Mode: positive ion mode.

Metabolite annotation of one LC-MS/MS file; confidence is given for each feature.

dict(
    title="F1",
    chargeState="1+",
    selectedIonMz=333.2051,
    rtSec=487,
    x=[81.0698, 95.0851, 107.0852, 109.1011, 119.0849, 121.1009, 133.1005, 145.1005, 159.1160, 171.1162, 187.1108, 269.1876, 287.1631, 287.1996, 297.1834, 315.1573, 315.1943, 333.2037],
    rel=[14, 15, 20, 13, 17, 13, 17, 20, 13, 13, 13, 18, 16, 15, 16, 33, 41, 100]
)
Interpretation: Ion formula C20H29O4+; adduct and structure open.
Peak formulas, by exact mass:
- 81.0698 C6H9+
- 95.0851 C7H11+
- 107.0852 C8H11+
- 109.1011 C8H13+
- 119.0849 C9H11+
- 159.1160 C12H15+ (loss of C8H14O4)
- 171.1162 C13H15+ (loss of C7H14O4)
- 187.1108 C13H15O+ (loss of C7H14O3)
- 287.1631 C18H23O3+ (loss of C2H6O)
- 287.1996 C19H27O2+ (loss of CH2O2)
- 297.1834 C20H25O2+ (loss of 2 H2O)
- 315.1943 C20H27O3+ (loss of H2O)
- 333.2037 C20H29O4+ precursor

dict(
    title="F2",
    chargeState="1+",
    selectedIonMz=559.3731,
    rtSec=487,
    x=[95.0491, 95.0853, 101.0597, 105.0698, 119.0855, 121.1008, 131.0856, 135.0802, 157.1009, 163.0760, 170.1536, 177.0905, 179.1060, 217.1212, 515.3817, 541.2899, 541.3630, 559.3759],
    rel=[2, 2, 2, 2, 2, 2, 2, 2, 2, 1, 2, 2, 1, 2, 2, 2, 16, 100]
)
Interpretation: Best ion formula, uncertain: C32H51N2O6+.
Peak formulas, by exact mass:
- 95.0491 C6H7O+
- 95.0853 C7H11+
- 101.0597 C5H9O2+
- 105.0698 C8H9+
- 119.0855 C9H11+
- 131.0856 C10H11+
- 135.0802 C9H11O+
- 157.1009 C12H13+
- 170.1536 C10H20NO+
- 177.0905 C11H13O2+
- 179.1060 C11H15O2+
- 217.1212 C14H17O2+
- 515.3817 C31H51N2O4+ (loss of CO2)
- 541.3630 C32H49N2O5+ (loss of H2O)
- 559.3759 C32H51N2O6+ precursor

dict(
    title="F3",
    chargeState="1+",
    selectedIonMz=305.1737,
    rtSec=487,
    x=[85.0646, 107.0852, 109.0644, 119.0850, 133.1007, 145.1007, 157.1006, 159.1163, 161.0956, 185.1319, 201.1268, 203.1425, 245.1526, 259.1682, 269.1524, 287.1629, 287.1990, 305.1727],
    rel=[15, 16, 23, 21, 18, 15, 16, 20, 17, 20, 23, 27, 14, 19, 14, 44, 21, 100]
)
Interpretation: Ion formula C18H25O4+; adduct and structure open.
Peak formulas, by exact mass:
- 85.0646 C5H9O+
- 107.0852 C8H11+ (loss of C10H14O4)
- 109.0644 C7H9O+ (loss of C11H16O3)
- 119.0850 C9H11+ (loss of C9H14O4)
- 157.1006 C12H13+ (loss of C6H12O4)
- 159.1163 C12H15+ (loss of C6H10O4)
- 161.0956 C11H13O+ (loss of C7H12O3)
- 185.1319 C14H17+ (loss of C4H8O4)
- 201.1268 C14H17O+ (loss of C4H8O3)
- 203.1425 C14H19O+ (loss of C4H6O3)
- 245.1526 C16H21O2+ (loss of C2H4O2)
- 259.1682 C17H23O2+ (loss of CH2O2)
- 269.1524 C18H21O2+ (loss of 2 H2O)
- 287.1629 C18H23O3+ (loss of H2O)
- 305.1727 C18H25O4+ precursor

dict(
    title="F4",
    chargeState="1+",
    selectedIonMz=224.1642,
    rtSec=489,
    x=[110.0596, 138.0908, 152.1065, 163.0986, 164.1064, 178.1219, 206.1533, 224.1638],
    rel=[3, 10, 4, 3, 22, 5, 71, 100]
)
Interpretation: Ion C13H22NO2+, likely [M+H]+ of C13H21NO2; structure open.
Peak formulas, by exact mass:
- 110.0596 C6H8NO+ (loss of C7H14O)
- 138.0908 C8H12NO+ (loss of C5H10O)
- 152.1065 C9H14NO+ (loss of C4H8O)
- 164.1064 C10H14NO+ (loss of C3H8O)
- 178.1219 C11H16NO+ (loss of C2H6O)
- 206.1533 C13H20NO+ (loss of H2O)
- 224.1638 C13H22NO2+ precursor

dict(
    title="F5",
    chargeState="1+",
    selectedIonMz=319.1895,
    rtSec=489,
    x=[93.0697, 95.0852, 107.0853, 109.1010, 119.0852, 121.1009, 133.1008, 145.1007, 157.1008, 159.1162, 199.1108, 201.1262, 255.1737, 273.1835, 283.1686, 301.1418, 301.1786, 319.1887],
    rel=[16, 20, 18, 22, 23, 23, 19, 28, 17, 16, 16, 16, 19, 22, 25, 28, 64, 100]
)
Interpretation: Ion formula C19H27O4+; adduct and structure open.
Peak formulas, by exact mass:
- 93.0697 C7H9+
- 95.0852 C7H11+
- 107.0853 C8H11+
- 109.1010 C8H13+
- 119.0852 C9H11+
- 157.1008 C12H13+ (loss of C7H14O4)
- 159.1162 C12H15+ (loss of C7H12O4)
- 199.1108 C14H15O+ (loss of C5H12O3)
- 201.1262 C14H17O+ (loss of C5H10O3)
- 255.1737 C18H23O+ (loss of CH2O2 + H2O)
- 273.1835 C18H25O2+ (loss of CH2O2)
- 283.1686 C19H23O2+ (loss of 2 H2O)
- 301.1786 C19H25O3+ (loss of H2O)
- 319.1887 C19H27O4+ precursor
